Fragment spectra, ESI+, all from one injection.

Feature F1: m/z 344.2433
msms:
- [67.0551, 0.67, "C5H7+"]
- [69.0708, 0.83, "C5H9+"]
- [71.0500, 0.66, "C4H7O+"]
- [79.0549, 0.61, "C6H7+"]
- [81.0341, 0.34, "C5H5O+"]
- [81.0706, 0.88, "C6H9+"]
- [91.0547, 0.47, "C7H7+"]
- [93.0706, 0.58, "C7H9+"]
- [95.0498, 0.43, "C6H7O+"]
- [95.0862, 0.43, "C7H11+"]
- [97.0652, 1.00, "C6H9O+"]
- [107.0860, 0.42, "C8H11+"]
- [115.0759, 0.56, "C6H11O2+"]
- [119.0857, 0.32, "C9H11+"]
Interpretation: Likely formula C18H30O5 ([M+NH4]+, ion C18H34NO5+). Collision energy 27.5.

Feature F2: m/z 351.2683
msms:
- [69.0707, 0.54, "C5H9+"]
- [81.0706, 0.57, "C6H9+"]
- [91.0548, 0.44, "C7H7+"]
- [93.0705, 0.71, "C7H9+"]
- [95.0861, 0.62, "C7H11+"]
- [105.0703, 0.92, "C8H9+"]
- [107.0860, 0.65, "C8H11+"]
- [109.1016, 0.52, "C8H13+"]
- [119.0858, 1.00, "C9H11+"]
- [121.1015, 0.51, "C9H13+"]
- [133.1014, 0.52, "C10H13+"]
- [145.1013, 0.59, "C11H13+"]
- [157.1014, 0.50, "C12H13+"]
- [161.0963, 0.56, "C11H13O+"]
Interpretation: Ion formula C25H35O+; adduct and structure open. Collision energy 27.5.

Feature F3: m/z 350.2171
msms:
- [69.0707, 0.25, "C5H9+"]
- [81.0707, 0.26, "C6H9+"]
- [93.0705, 0.45, "C7H9+"]
- [95.0861, 0.26, "C7H11+"]
- [97.0654, 0.24, "C6H9O+"]
- [107.0860, 0.62, "C8H11+"]
- [109.1016, 0.37, "C8H13+"]
- [120.0811, 0.71]
- [123.1172, 0.14, "C9H15+"]
- [135.1170, 1.00, "C10H15+"]
- [153.1276, 0.69, "C10H17O+"]
- [171.1382, 0.44, "C10H19O2+"]
- [193.1590, 0.16, "C13H21O+"]
- [219.1128, 0.15]
Interpretation: Ion formula C16H32NO7+; adduct and structure open. Collision energy 27.5.

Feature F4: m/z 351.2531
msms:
- [67.0551, 0.45, "C5H7+"]
- [71.0864, 0.50, "C5H11+"]
- [79.0549, 0.37, "C6H7+"]
- [81.0706, 0.45, "C6H9+"]
- [91.0549, 0.28, "C7H7+"]
- [93.0705, 0.50, "C7H9+"]
- [95.0861, 0.31, "C7H11+"]
- [99.0810, 0.35, "C6H11O+"]
- [107.0860, 0.26, "C8H11+"]
- [121.1015, 0.21, "C9H13+"]
- [135.1170, 0.32, "C10H15+"]
- [179.1432, 1.00, "C12H19O+"]
- [277.2163, 0.45, "C18H29O2+ (C3H6O2 lost)"]
- [351.2532, 0.57, "C21H35O4+ precursor"]
Interpretation: Ion formula C21H35O4+; adduct and structure open. Collision energy 27.5.

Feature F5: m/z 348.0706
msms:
- [85.0291, 0.07, "C4H5O2+"]
- [86.0972, 0.02]
- [97.0289, 0.03, "C5H5O2+"]
- [98.9847, 0.02, "H4O4P+"]
- [123.0443, 0.02]
- [136.0619, 1.00, "C5H6N5+"]
- [150.0551, 0.02]
- [164.9952, 0.02, "C4H6O5P+"]
- [168.0659, 0.02]
- [348.0705, 0.10, "C10H15N5O7P+ precursor"]
Interpretation: Neutral formula C10H14N5O7P ([M+H]+); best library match 3'-AMP, SMILES Nc1ncnc2c1ncn2C1OC(CO)C(OP(=O)(O)O)C1O. The spectrum does not separate it from adenosine 5'-monophosphate (Nc1ncnc2c1ncn2C1OC(COP(=O)(O)O)C(O)C1O). Belongs to Nucleosides, nucleotides, and analogues > Ribonucleoside 3'-phosphates. Collision energy 27.5.

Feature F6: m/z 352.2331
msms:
- [55.0551, 0.04]
- [69.0342, 0.02]
- [69.0706, 0.03]
- [71.0864, 0.53, "C5H11+"]
- [79.0547, 0.02]
- [81.0341, 0.02]
- [81.0704, 0.03]
- [85.0290, 0.06, "C4H5O2+"]
- [93.0704, 0.04]
- [97.0287, 0.03]
- [99.0810, 1.00, "C6H11O+"]
- [129.1282, 0.09, "C8H17O+"]
- [155.1427, 0.03]
- [173.1538, 0.49, "C10H21O2+"]
Interpretation: Likely formula C16H30O7 ([M+NH4]+, ion C16H34NO7+). Likely class: Fatty Acyls. Collision energy 27.5.

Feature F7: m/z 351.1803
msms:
- [69.0343, 0.63, "C4H5O+"]
- [85.0291, 0.34, "C4H5O2+"]
- [97.0290, 0.39, "C5H5O2+"]
- [105.0704, 0.38, "C8H9+"]
- [109.0652, 0.65, "C7H9O+"]
- [119.0859, 0.53, "C9H11+"]
- [123.0808, 0.91, "C8H11O+"]
- [149.0963, 0.32, "C10H13O+"]
- [159.1169, 0.44, "C12H15+"]
- [163.1120, 0.73, "C11H15O+"]
- [189.1277, 0.56, "C13H17O+"]
- [273.1490, 0.43, "C17H21O3+ (C2H6O3 lost)"]
- [315.1591, 0.30, "C19H23O4+ (2 H2O lost)"]
- [351.1802, 1.00, "C19H27O6+ precursor"]
Interpretation: Ion formula C19H27O6+; adduct and structure open. Collision energy 27.5.

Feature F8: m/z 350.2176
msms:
- [81.0706, 0.25, "C6H9+"]
- [85.0291, 0.29, "C4H5O2+"]
- [86.0971, 0.15]
- [93.0705, 0.49, "C7H9+"]
- [95.0861, 0.48, "C7H11+"]
- [97.0654, 0.22, "C6H9O+"]
- [107.0861, 0.62, "C8H11+"]
- [109.1017, 0.42, "C8H13+"]
- [120.0812, 0.18]
- [123.1173, 0.17, "C9H15+"]
- [135.1171, 1.00, "C10H15+"]
- [153.1276, 0.68, "C10H17O+"]
- [171.1382, 0.57, "C10H19O2+"]
- [213.0788, 0.14]
Interpretation: Ion formula C16H32NO7+; adduct and structure open. Collision energy 27.5.

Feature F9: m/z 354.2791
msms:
- [144.0808, 0.03]
- [156.0811, 0.09, "C11H10N+"]
- [158.0965, 0.03]
- [172.1124, 0.03]
- [214.1592, 0.05, "C15H20N+"]
- [228.1749, 1.00, "C16H22N+"]
- [256.2063, 0.03]
- [257.2137, 0.08]
- [354.2794, 0.53, "C24H36NO+ precursor"]
Interpretation: Likely formula C24H35NO ([M+H]+, ion C24H36NO+). Collision energy 27.5.

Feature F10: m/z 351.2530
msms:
- [67.0551, 0.50, "C5H7+"]
- [79.0549, 0.67, "C6H7+"]
- [81.0706, 0.62, "C6H9+"]
- [91.0548, 0.54, "C7H7+"]
- [93.0705, 0.94, "C7H9+"]
- [105.0704, 0.55, "C8H9+"]
- [107.0860, 0.56, "C8H11+"]
- [119.0859, 0.50, "C9H11+"]
- [133.1014, 0.47, "C10H13+"]
- [135.1170, 0.43, "C10H15+"]
- [147.1169, 0.53, "C11H15+"]
- [241.1951, 0.45, "C18H25+"]
- [259.2059, 1.00, "C18H27O+ (C3H8O3 lost)"]
- [351.2531, 0.96, "C21H35O4+ precursor"]
Interpretation: Ion formula C21H35O4+; adduct and structure open. Collision energy 27.5.

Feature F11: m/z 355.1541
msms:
- [67.0551, 0.10, "C5H7+"]
- [81.0707, 0.15, "C6H9+"]
- [95.0862, 0.07, "C7H11+"]
- [187.0758, 0.07, "C12H11O2+"]
- [211.0756, 0.15, "C14H11O2+"]
- [239.0704, 0.13, "C15H11O3+"]
- [242.0574, 0.09]
- [256.0734, 0.94, "C15H12O4+•"]
- [257.0811, 1.00, "C15H13O4+ (C6H10O lost)"]
- [309.1481, 0.09, "C20H21O3+ (CH2O2 lost)"]
- [311.1283, 0.21, "C19H19O4+ (C2H4O lost)"]
- [319.1329, 0.17, "C21H19O3+ (2 H2O lost)"]
- [337.1438, 0.29, "C21H21O4+ (H2O lost)"]
- [355.1543, 0.33, "C21H23O5+ precursor"]
Interpretation: Ion formula C21H23O5+; adduct and structure open. Collision energy 27.5.

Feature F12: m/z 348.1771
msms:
- [60.0453, 0.32, "C2H6NO+"]
- [70.0661, 0.09, "C4H8N+"]
- [72.0816, 0.95, "C4H10N+"]
- [84.0451, 0.43, "C4H6NO+"]
- [102.0556, 0.42, "C4H8NO2+"]
- [120.0659, 1.00, "C4H10NO3+"]
- [136.0621, 0.26]
- [138.0916, 0.17, "C8H12NO+"]
- [156.1021, 0.15, "C8H14NO2+"]
- [169.0500, 0.15, "C8H9O4+"]
- [183.1131, 0.51, "C9H15N2O2+"]
- [201.1237, 0.71, "C9H17N2O3+"]
- [211.1080, 0.18, "C10H15N2O3+"]
- [229.1186, 0.27, "C10H17N2O4+"]
Interpretation: Likely formula C14H25N3O7 ([M+H]+, ion C14H26N3O7+). Collision energy 27.5.
Candidates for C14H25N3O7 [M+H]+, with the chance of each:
- 46% Glu-Val-Thr, CC(C)C(NC(=O)C(N)CCC(=O)O)C(=O)NC(C(=O)O)C(C)O
- 54% other

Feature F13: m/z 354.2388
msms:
- [70.0660, 0.21, "C4H8N+"]
- [72.0816, 0.14, "C4H10N+"]
- [108.0812, 0.23, "C7H10N+"]
- [115.0870, 0.08, "C5H11N2O+"]
- [122.0967, 0.09, "C8H12N+"]
- [150.1277, 0.22, "C10H16N+"]
- [152.1434, 0.19, "C10H18N+"]
- [193.0498, 0.10, "C10H9O4+"]
- [266.2228, 0.10, "C15H28N3O+ (C3H4O3 lost)"]
- [293.1860, 1.00, "C16H25N2O3+ (C2H7NO lost)"]
- [295.2020, 0.09, "C16H27N2O3+ (C2H5NO lost)"]
- [310.2126, 0.46, "C16H28N3O3+ (C2H4O lost)"]
- [337.2122, 0.73, "C18H29N2O4+ (NH3 lost)"]
- [354.2388, 0.70, "C18H32N3O4+ precursor"]
Interpretation: Likely formula C18H31N3O4 ([M+H]+, ion C18H32N3O4+). Collision energy 27.5.

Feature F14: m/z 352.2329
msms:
- [55.0550, 0.02, "C4H7+"]
- [57.0708, 0.16, "C4H9+"]
- [59.0500, 0.05, "C3H7O+"]
- [69.0707, 0.04, "C5H9+"]
- [81.0707, 0.06, "C6H9+"]
- [85.0291, 0.05, "C4H5O2+"]
- [95.0862, 0.08, "C7H11+"]
- [97.1018, 0.05, "C7H13+"]
- [111.1170, 0.02, "C8H15+"]
- [137.1326, 0.25, "C10H17+"]
- [155.1431, 1.00, "C10H19O+"]
- [173.1539, 0.25, "C10H21O2+"]
Interpretation: Level 3: related to the [M+NH4]+ ion of 2-(hydroxymethyl)-6-(6-hydroxy-6-methyl-3-propan-2-ylcyclohex-3-en-1-yl)oxyoxane-3,4,5-triol, CC(C)C1=CCC(C)(O)C(OC2OC(CO)C(O)C(O)C2O)C1, with +H2 (+2.0157 Da). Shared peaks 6, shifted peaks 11. That gives C16H30O7 ([M+NH4]+). The scaffold is a hypothesis. Collision energy 27.5.

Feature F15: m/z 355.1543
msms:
- [165.0550, 0.07, "C9H9O3+"]
- [211.0756, 0.15, "C14H11O2+"]
- [239.0707, 0.14, "C15H11O3+"]
- [242.0577, 0.11, "C14H10O4+•"]
- [256.0732, 0.91, "C15H12O4+•"]
- [257.0810, 1.00, "C15H13O4+ (C6H10O lost)"]
- [267.0657, 0.09, "C16H11O4+ (C5H12O lost)"]
- [269.0812, 0.08, "C16H13O4+ (C5H10O lost)"]
- [277.0855, 0.06, "C18H13O3+ (C3H10O2 lost)"]
- [309.1492, 0.10, "C20H21O3+ (CH2O2 lost)"]
- [311.1280, 0.22, "C19H19O4+ (C2H4O lost)"]
- [319.1328, 0.17, "C21H19O3+ (2 H2O lost)"]
- [337.1434, 0.34, "C21H21O4+ (H2O lost)"]
- [355.1545, 0.36, "C21H23O5+ precursor"]
Interpretation: Ion formula C21H23O5+; adduct and structure open. Collision energy 27.5.

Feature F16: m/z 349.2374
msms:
- [67.0551, 0.46, "C5H7+"]
- [69.0707, 0.40, "C5H9+"]
- [79.0550, 0.62, "C6H7+"]
- [81.0706, 0.43, "C6H9+"]
- [91.0549, 0.46, "C7H7+"]
- [93.0705, 0.43, "C7H9+"]
- [105.0703, 0.54, "C8H9+"]
- [107.0860, 0.55, "C8H11+"]
- [131.0856, 0.31, "C10H11+"]
- [133.1014, 0.31, "C10H13+"]
- [145.1012, 0.52, "C11H13+"]
- [257.1900, 0.32, "C18H25O+ (C3H8O3 lost)"]
- [275.2007, 0.66, "C18H27O2+ (C3H6O2 lost)"]
- [349.2378, 1.00, "C21H33O4+ precursor"]
Interpretation: Ion formula C21H33O4+; adduct and structure open. Collision energy 27.5.
Candidates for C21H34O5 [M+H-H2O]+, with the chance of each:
- 38% CCC=CCC1C(=O)C=CC1CCCCCCCC(=O)OCC(O)CO
- 62% other

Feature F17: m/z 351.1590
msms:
- [79.0550, 0.05, "C6H7+"]
- [93.0705, 0.06, "C7H9+"]
- [259.2054, 0.07]
- [277.0860, 0.10, "C18H13O3+ (C4H10O lost)"]
- [282.0886, 0.09, "C17H14O4+•"]
- [283.0963, 0.16, "C17H15O4+ (C5H8 lost)"]
- [293.0810, 0.05, "C18H13O4+ (C4H10 lost)"]
- [294.0886, 0.05, "C18H14O4+•"]
- [295.0965, 0.36, "C18H15O4+ (C4H8 lost)"]
- [307.0963, 0.23, "C19H15O4+ (C3H8 lost)"]
- [308.1042, 0.08, "C19H16O4+•"]
- [309.1117, 0.21, "C19H17O4+ (C3H6 lost)"]
- [333.1483, 0.08, "C22H21O3+ (H2O lost)"]
- [351.1590, 1.00, "C22H23O4+ precursor"]
Interpretation: Ion formula C22H23O4+; adduct and structure open. Collision energy 27.5.

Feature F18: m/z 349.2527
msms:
- [81.0706, 0.44, "C6H9+"]
- [91.0549, 0.50, "C7H7+"]
- [93.0705, 0.78, "C7H9+"]
- [95.0861, 0.58, "C7H11+"]
- [105.0704, 1.00, "C8H9+"]
- [107.0861, 0.71, "C8H11+"]
- [109.1016, 0.53, "C8H13+"]
- [119.0859, 0.93, "C9H11+"]
- [121.1015, 0.87, "C9H13+"]
- [131.0857, 0.56, "C10H11+"]
- [133.1013, 0.48, "C10H13+"]
- [145.1012, 0.72, "C11H13+"]
- [157.1014, 0.52, "C12H13+"]
- [349.2524, 0.76, "C25H33O+ precursor"]
Interpretation: Ion formula C25H33O+; adduct and structure open. Collision energy 27.5.
Candidates, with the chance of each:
- 9% CC(C=O)=CC=CC=C(C)C=CC=C(C)C=CC1C(C)=CC(O)CC1(C)C as [M+H-H2O]+
- 4% CC(C=O)=CC=CC=C(C)C=CC=C(C)C=CC1C(C)=CC=CC1(C)C as [M+H]+ (in silico)
- 3% CC(C)=CC=CC(C)=CC=CC(C)=CC=CC=C(C)C=CC=C(C)C=O as [M+H]+ (in silico)
- 84% other

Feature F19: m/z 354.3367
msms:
- [55.0552, 0.05, "C4H7+"]
- [67.0551, 0.10, "C5H7+"]
- [69.0707, 0.04, "C5H9+"]
- [70.0660, 0.11, "C4H8N+"]
- [79.0548, 0.02, "C6H7+"]
- [81.0706, 0.07, "C6H9+"]
- [88.0764, 0.15, "C4H10NO+"]
- [95.0861, 0.04, "C7H11+"]
- [102.0919, 0.04, "C5H12NO+"]
- [106.0867, 0.06, "C4H12NO2+"]
- [256.0734, 0.06]
- [257.0809, 0.05]
- [336.3262, 0.05, "C22H42NO+ (H2O lost)"]
- [354.3367, 1.00, "C22H44NO2+ precursor"]
Interpretation: Ion formula C22H44NO2+; adduct and structure open. Collision energy 27.5.
Candidates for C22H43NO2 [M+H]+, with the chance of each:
- 32% CCCCCC=CCC=CCCCCCCCCN(CCO)CCO
- 68% other

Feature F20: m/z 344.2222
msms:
- [79.0549, 0.05, "C6H7+"]
- [103.0547, 0.11, "C8H7+"]
- [107.0496, 0.06, "C7H7O+"]
- [108.0813, 0.15, "C7H10N+"]
- [122.0967, 0.09, "C8H12N+"]
- [131.0493, 0.07, "C9H7O+"]
- [136.1122, 0.05, "C9H14N+"]
- [150.1279, 0.23, "C10H16N+"]
- [151.1358, 0.08]
- [180.1022, 0.05, "C10H14NO2+"]
- [228.1017, 0.08, "C14H14NO2+"]
- [246.1130, 0.06, "C14H16NO3+ (C7H14 lost)"]
- [300.1959, 1.00, "C19H26NO2+ (C2H4O lost)"]
- [344.2222, 0.96, "C21H30NO3+ precursor"]
Interpretation: Ion formula C21H30NO3+; adduct and structure open. Collision energy 27.5.

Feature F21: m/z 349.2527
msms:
- [81.0707, 0.47, "C6H9+"]
- [91.0550, 0.52, "C7H7+"]
- [93.0706, 0.81, "C7H9+"]
- [95.0862, 0.56, "C7H11+"]
- [105.0705, 0.95, "C8H9+"]
- [107.0861, 0.58, "C8H11+"]
- [109.1018, 0.48, "C8H13+"]
- [119.0859, 1.00, "C9H11+"]
- [121.1016, 0.92, "C9H13+"]
- [131.0857, 0.50, "C10H11+"]
- [133.1014, 0.47, "C10H13+"]
- [145.1014, 0.63, "C11H13+"]
- [157.1014, 0.45, "C12H13+"]
- [349.2519, 0.71, "C25H33O+ precursor"]
Interpretation: Ion formula C25H33O+; adduct and structure open. Collision energy 27.5.
Candidates, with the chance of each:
- 9% CC(C=O)=CC=CC=C(C)C=CC=C(C)C=CC1C(C)=CC(O)CC1(C)C as [M+H-H2O]+
- 4% CC(C=O)=CC=CC=C(C)C=CC=C(C)C=CC1C(C)=CC=CC1(C)C as [M+H]+ (in silico)
- 3% CC(C)=CC=CC(C)=CC=CC(C)=CC=CC=C(C)C=CC=C(C)C=O as [M+H]+ (in silico)
- 84% other

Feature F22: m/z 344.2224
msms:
- [79.0550, 0.04, "C6H7+"]
- [91.0548, 0.04, "C7H7+"]
- [103.0548, 0.10, "C8H7+"]
- [107.0496, 0.05, "C7H7O+"]
- [108.0812, 0.15, "C7H10N+"]
- [122.0967, 0.09, "C8H12N+"]
- [131.0494, 0.05, "C9H7O+"]
- [136.1123, 0.04, "C9H14N+"]
- [150.1279, 0.23, "C10H16N+"]
- [151.1358, 0.08]
- [152.1436, 0.04, "C10H18N+"]
- [180.1021, 0.05, "C10H14NO2+"]
- [300.1960, 1.00, "C19H26NO2+ (C2H4O lost)"]
- [344.2223, 0.77, "C21H30NO3+ precursor"]
Interpretation: Ion formula C21H30NO3+; adduct and structure open. Collision energy 27.5.

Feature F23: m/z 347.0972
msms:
- [69.0343, 0.05, "C4H5O+"]
- [81.0341, 0.02, "C5H5O+"]
- [85.0291, 0.13, "C4H5O2+"]
- [97.0290, 0.05, "C5H5O2+"]
- [121.0287, 0.03]
- [127.0392, 0.03, "C6H7O3+"]
- [139.0392, 0.04, "C7H7O3+"]
- [145.0496, 0.03, "C6H9O4+"]
- [149.0237, 0.05]
- [167.0341, 0.17, "C8H7O4+"]
- [185.0446, 1.00, "C8H9O5+"]
Interpretation: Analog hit: 2-methyl-3-[(2S,3R,4S,5S,6R)-3,4,5-trihydroxy-6-(hydroxymethyl)oxan-2-yl]oxypyran-4-one | Cc1occc(=O)c1OC1OC(CO)C(O)C(O)C1O | [M+H]+ | delta +58.0055 | +C2H2O2. 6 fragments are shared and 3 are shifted. Likely C14H18O10, observed as [M+H]+. The link is tentative. Collision energy 27.5.

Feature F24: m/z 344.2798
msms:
- [55.0551, 0.45, "C4H7+"]
- [67.0551, 0.79, "C5H7+"]
- [69.0707, 0.41, "C5H9+"]
- [71.0864, 0.39, "C5H11+"]
- [79.0549, 0.53, "C6H7+"]
- [81.0706, 1.00, "C6H9+"]
- [88.0763, 0.97]
- [91.0548, 0.37, "C7H7+"]
- [93.0704, 0.88, "C7H9+"]
- [95.0862, 0.57, "C7H11+"]
- [99.0811, 0.42, "C6H11O+"]
- [133.1014, 0.36, "C10H13+"]
- [139.1119, 0.52, "C9H15O+"]
- [277.2163, 0.82, "C18H29O2+ (CH9NO2 lost)"]
Interpretation: Ion formula C19H38NO4+; adduct and structure open. Collision energy 27.5.

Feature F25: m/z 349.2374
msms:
- [55.0552, 0.40, "C4H7+"]
- [67.0551, 0.49, "C5H7+"]
- [79.0550, 0.83, "C6H7+"]
- [81.0706, 0.43, "C6H9+"]
- [91.0549, 0.59, "C7H7+"]
- [93.0705, 0.49, "C7H9+"]
- [105.0704, 0.57, "C8H9+"]
- [107.0860, 0.95, "C8H11+"]
- [119.0859, 0.34, "C9H11+"]
- [133.1012, 0.36, "C10H13+"]
- [145.1013, 0.79, "C11H13+"]
- [257.1902, 0.53, "C18H25O+ (C3H8O3 lost)"]
- [275.2008, 0.68, "C18H27O2+ (C3H6O2 lost)"]
- [349.2379, 1.00, "C21H33O4+ precursor"]
Interpretation: Ion formula C21H33O4+; adduct and structure open. Collision energy 27.5.

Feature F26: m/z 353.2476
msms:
- [69.0706, 0.50, "C5H9+"]
- [81.0706, 0.47, "C6H9+"]
- [91.0547, 0.37, "C7H7+"]
- [93.0705, 0.41, "C7H9+"]
- [95.0860, 0.91, "C7H11+"]
- [105.0704, 0.44, "C8H9+"]
- [107.0862, 0.51, "C8H11+"]
- [111.0807, 0.40, "C7H11O+"]
- [119.0859, 1.00, "C9H11+"]
- [121.1014, 0.69, "C9H13+"]
- [133.1013, 0.56, "C10H13+"]
- [137.0600, 0.84, "C8H9O2+"]
- [177.1638, 0.50, "C13H21+"]
- [353.2469, 0.56, "C24H33O2+ precursor"]
Interpretation: Ion formula C24H33O2+; adduct and structure open. Collision energy 27.5.

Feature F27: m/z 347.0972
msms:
- [61.0293, 0.02, "C2H5O2+"]
- [69.0343, 0.06, "C4H5O+"]
- [81.0343, 0.02, "C5H5O+"]
- [85.0291, 0.19, "C4H5O2+"]
- [97.0290, 0.06, "C5H5O2+"]
- [121.0287, 0.02]
- [127.0393, 0.04, "C6H7O3+"]
- [139.0390, 0.03, "C7H7O3+"]
- [145.0497, 0.05, "C6H9O4+"]
- [149.0235, 0.05]
- [167.0341, 0.16, "C8H7O4+"]
- [185.0446, 1.00, "C8H9O5+"]
Interpretation: Level 3: related to the [M+H]+ ion of 2-methyl-3-[(2S,3R,4S,5S,6R)-3,4,5-trihydroxy-6-(hydroxymethyl)oxan-2-yl]oxypyran-4-one, Cc1occc(=O)c1OC1OC(CO)C(O)C(O)C1O, with +C2H2O2 (+58.0055 Da). 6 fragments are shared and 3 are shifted. Likely C14H18O10, observed as [M+H]+. The scaffold is a hypothesis. Collision energy 27.5.

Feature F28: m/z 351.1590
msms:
- [252.0775, 0.02]
- [277.0864, 0.10, "C18H13O3+ (C4H10O lost)"]
- [282.0892, 0.05]
- [283.0967, 0.09, "C17H15O4+ (C5H8 lost)"]
- [289.0856, 0.03, "C19H13O3+ (C3H10O lost)"]
- [291.1015, 0.05, "C19H15O3+ (C3H8O lost)"]
- [293.0809, 0.05, "C18H13O4+ (C4H10 lost)"]
- [294.0892, 0.04, "C18H14O4+•"]
- [295.0968, 0.22, "C18H15O4+ (C4H8 lost)"]
- [307.0965, 0.31, "C19H15O4+ (C3H8 lost)"]
- [308.1034, 0.08]
- [309.1122, 0.12, "C19H17O4+ (C3H6 lost)"]
- [333.1490, 0.08, "C22H21O3+ (H2O lost)"]
- [351.1593, 1.00, "C22H23O4+ precursor"]
Interpretation: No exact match. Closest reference: 1,8,10-trihydroxy-3-methoxy-6-methyl-10-(3-methylbut-2-enyl)anthracen-9-one, COc1cc(O)c2c(c1)C(O)(CC=C(C)C)c1cc(C)cc(O)c1C2=O ([M+H-H2O]+ 337.1434), shifted by +14.0157 (+CH2). 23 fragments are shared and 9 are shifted. That gives C22H23O4+. Treat the relationship as a lead only. Collision energy 27.5.

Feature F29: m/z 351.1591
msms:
- [79.0550, 0.09, "C6H7+"]
- [81.0706, 0.09, "C6H9+"]
- [93.0705, 0.11, "C7H9+"]
- [105.0703, 0.07, "C8H9+"]
- [259.2061, 0.10]
- [277.0861, 0.09, "C18H13O3+ (C4H10O lost)"]
- [282.0888, 0.10, "C17H14O4+•"]
- [283.0966, 0.16, "C17H15O4+ (C5H8 lost)"]
- [295.0966, 0.38, "C18H15O4+ (C4H8 lost)"]
- [307.0964, 0.17, "C19H15O4+ (C3H8 lost)"]
- [308.1043, 0.07, "C19H16O4+•"]
- [309.1121, 0.22, "C19H17O4+ (C3H6 lost)"]
- [333.1494, 0.09, "C22H21O3+ (H2O lost)"]
- [351.1593, 1.00, "C22H23O4+ precursor"]
Interpretation: Ion formula C22H23O4+; adduct and structure open. Collision energy 27.5.

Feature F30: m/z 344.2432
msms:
- [67.0551, 0.25, "C5H7+"]
- [69.0707, 0.23, "C5H9+"]
- [79.0549, 0.28, "C6H7+"]
- [81.0344, 0.13, "C5H5O+"]
- [81.0706, 0.21, "C6H9+"]
- [91.0549, 0.15, "C7H7+"]
- [93.0705, 0.19, "C7H9+"]
- [95.0499, 0.19, "C6H7O+"]
- [95.0860, 0.16, "C7H11+"]
- [97.0653, 1.00, "C6H9O+"]
- [105.0703, 0.13, "C8H9+"]
- [107.0861, 0.13, "C8H11+"]
- [115.0759, 0.26, "C6H11O2+"]
- [177.1274, 0.10, "C12H17O+"]
Interpretation: Likely formula C18H30O5 ([M+NH4]+, ion C18H34NO5+). Collision energy 27.5.

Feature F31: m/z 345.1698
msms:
- [155.0854, 0.10, "C12H11+"]
- [183.0806, 0.13, "C13H11O+"]
- [211.0756, 0.06, "C14H11O2+"]
- [217.0857, 0.04, "C13H13O3+"]
- [229.0861, 0.12, "C14H13O3+"]
- [241.0861, 0.99, "C15H13O3+"]
- [243.1022, 0.05, "C15H15O3+"]
- [259.0967, 1.00, "C15H15O4+ (C5H10O lost)"]
- [267.1017, 0.04, "C17H15O3+ (C3H10O2 lost)"]
- [271.0963, 0.05, "C16H15O4+ (C4H10O lost)"]
- [285.1124, 0.50, "C17H17O4+ (C3H8O lost)"]
- [301.1436, 0.66, "C18H21O4+ (C2H4O lost)"]
- [327.1591, 0.36, "C20H23O4+ (H2O lost)"]
- [345.1700, 0.13, "C20H25O5+ precursor"]
Interpretation: Ion formula C20H25O5+; adduct and structure open. Collision energy 27.5.

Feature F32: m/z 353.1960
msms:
- [69.0343, 0.13, "C4H5O+"]
- [105.0703, 0.12, "C8H9+"]
- [107.0860, 0.60, "C8H11+"]
- [119.0858, 0.35, "C9H11+"]
- [121.1015, 0.23, "C9H13+"]
- [131.0856, 0.11, "C10H11+"]
- [133.1014, 0.29, "C10H13+"]
- [135.0805, 0.15, "C9H11O+"]
- [147.1170, 0.31, "C11H15+"]
- [149.1325, 0.28, "C11H17+"]
- [173.1328, 0.33, "C13H17+"]
- [175.1484, 0.33, "C13H19+"]
- [191.1431, 1.00, "C13H19O+"]
- [353.1964, 0.25, "C19H29O6+ precursor"]
Interpretation: Ion formula C19H29O6+; adduct and structure open. Collision energy 27.5.

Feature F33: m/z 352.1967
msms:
- [57.0707, 0.07, "C4H9+"]
- [67.0552, 0.09, "C5H7+"]
- [69.0707, 0.13, "C5H9+"]
- [71.0500, 0.07, "C4H7O+"]
- [83.0862, 0.13, "C6H11+"]
- [85.0291, 0.07, "C4H5O2+"]
- [85.0654, 0.12, "C5H9O+"]
- [86.0971, 0.05]
- [109.1016, 0.38, "C8H13+"]
- [113.0602, 0.15, "C6H9O2+"]
- [129.0912, 0.26, "C7H13O2+"]
- [137.0958, 0.05, "C9H13O+"]
- [155.1068, 0.57, "C9H15O2+"]
- [173.1174, 1.00, "C9H17O3+"]
Interpretation: Likely formula C15H26O8 ([M+NH4]+, ion C15H30NO8+). Collision energy 27.5.

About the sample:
Organism listed for the study: Pleuropterus multiflorus
Acquired on: Q Exactive
Data set: Reference metabolome of Pleuropterus multiflorus, several tissues, redundant spectra removed
